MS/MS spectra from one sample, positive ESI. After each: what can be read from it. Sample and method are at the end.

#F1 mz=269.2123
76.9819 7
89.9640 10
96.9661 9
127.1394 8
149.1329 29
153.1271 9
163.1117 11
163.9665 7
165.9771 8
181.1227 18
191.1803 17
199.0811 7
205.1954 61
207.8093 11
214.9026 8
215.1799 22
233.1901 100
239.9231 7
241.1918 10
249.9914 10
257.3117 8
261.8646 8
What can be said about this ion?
Ion formula C16H29O3+; adduct and structure open. Retention 18.8 min.

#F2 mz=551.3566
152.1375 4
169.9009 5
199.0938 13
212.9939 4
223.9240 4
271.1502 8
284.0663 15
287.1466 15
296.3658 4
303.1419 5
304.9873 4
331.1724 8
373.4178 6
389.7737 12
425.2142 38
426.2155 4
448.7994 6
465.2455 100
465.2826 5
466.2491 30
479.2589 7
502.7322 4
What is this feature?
Fragments: 465.2455 C23H38NaO8+, 425.2142 C20H34NaO8+, 331.1724 C14H28NaO7+, 303.1419 C12H24NaO7+, 287.1466 C12H24NaO6+, 199.0938 C8H16NaO4+. C29H52NaO8+; most likely C29H52O8 as [M+Na]+. No structure assigned. Retention 25.4 min.
Ranked candidates for C29H52O8 [M+Na]+: CCCCCCC(C)(C)c1ccc(OCCOCCOCCOCCOCCOCCOCCO)cc1 0.30 | CCC(C)(C)CC(C)(C)c1ccc(OCCOCCOCCOCCOCCOCCOCCO)cc1 (in silico) 0.06 | not listed 0.64

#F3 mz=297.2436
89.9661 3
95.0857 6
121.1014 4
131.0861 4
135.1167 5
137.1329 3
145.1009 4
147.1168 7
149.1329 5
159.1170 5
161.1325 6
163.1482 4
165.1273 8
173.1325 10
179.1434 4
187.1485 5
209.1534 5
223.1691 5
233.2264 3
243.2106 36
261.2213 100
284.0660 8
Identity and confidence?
Main product ions: 261.2213 C18H29O+, 243.2106 C18H27+, 165.1273 C11H17O+, 161.1325 C12H17+, 147.1168 C11H15+, 95.0857 C7H11+. Ion formula C18H33O3+; adduct and structure open. Retention 19.5 min.

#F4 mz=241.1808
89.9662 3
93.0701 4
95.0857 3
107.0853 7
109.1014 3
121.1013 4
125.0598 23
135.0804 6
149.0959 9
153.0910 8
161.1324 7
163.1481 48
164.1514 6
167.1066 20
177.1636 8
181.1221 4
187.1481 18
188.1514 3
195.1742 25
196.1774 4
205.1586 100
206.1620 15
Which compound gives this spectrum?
Peaks explained: 205.1586 C14H21O+, 195.1742 C13H23O+, 163.1481 C12H19+. Ion formula C14H25O3+; adduct and structure open. Retention 22.0 min.

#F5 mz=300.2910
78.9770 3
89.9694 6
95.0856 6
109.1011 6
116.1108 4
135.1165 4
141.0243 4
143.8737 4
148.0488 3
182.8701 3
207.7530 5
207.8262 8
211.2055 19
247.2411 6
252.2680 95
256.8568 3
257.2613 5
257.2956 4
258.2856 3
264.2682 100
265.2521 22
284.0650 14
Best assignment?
Main product ions: 265.2521 C18H33O+, 264.2682 C18H34N+. C18H38NO2+; most likely C18H37NO2 as [M+H]+. No structure assigned. Retention 20.7 min.

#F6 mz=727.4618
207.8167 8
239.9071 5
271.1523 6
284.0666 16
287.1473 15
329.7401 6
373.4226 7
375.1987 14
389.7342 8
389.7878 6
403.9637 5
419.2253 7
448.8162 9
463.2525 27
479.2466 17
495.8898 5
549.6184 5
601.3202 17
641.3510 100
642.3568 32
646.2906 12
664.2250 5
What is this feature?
Unassigned. Retention 25.1 min.

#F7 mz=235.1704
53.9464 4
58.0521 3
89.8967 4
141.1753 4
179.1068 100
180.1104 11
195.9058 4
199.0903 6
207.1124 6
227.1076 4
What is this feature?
Ion formula C15H23O2+; adduct and structure open. Retention 22.5 min.

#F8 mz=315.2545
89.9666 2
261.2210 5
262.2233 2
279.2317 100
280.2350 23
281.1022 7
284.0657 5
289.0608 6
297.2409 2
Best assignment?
C18H35O4+; most likely C18H34O4 as [M+H]+. No structure assigned. Retention 19.2 min.

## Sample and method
Organism or sample type: Pseudonocardia
Study design: Actinobacteria isolated from ancient polar environments were cultured and their extracts profiled by LC-MS to assess specialized metabolite potential. Each isolate has two runs, and the study compares metabolite profiles across isolates and taxa.
Preparation in this study: Bacterial isolates cultured, extracted, and analysed by LC-MS on a Thermo Exactive mass spectrometer with Dionex UltiMate 3000 U-HPLC.
Strain: KRD164
Data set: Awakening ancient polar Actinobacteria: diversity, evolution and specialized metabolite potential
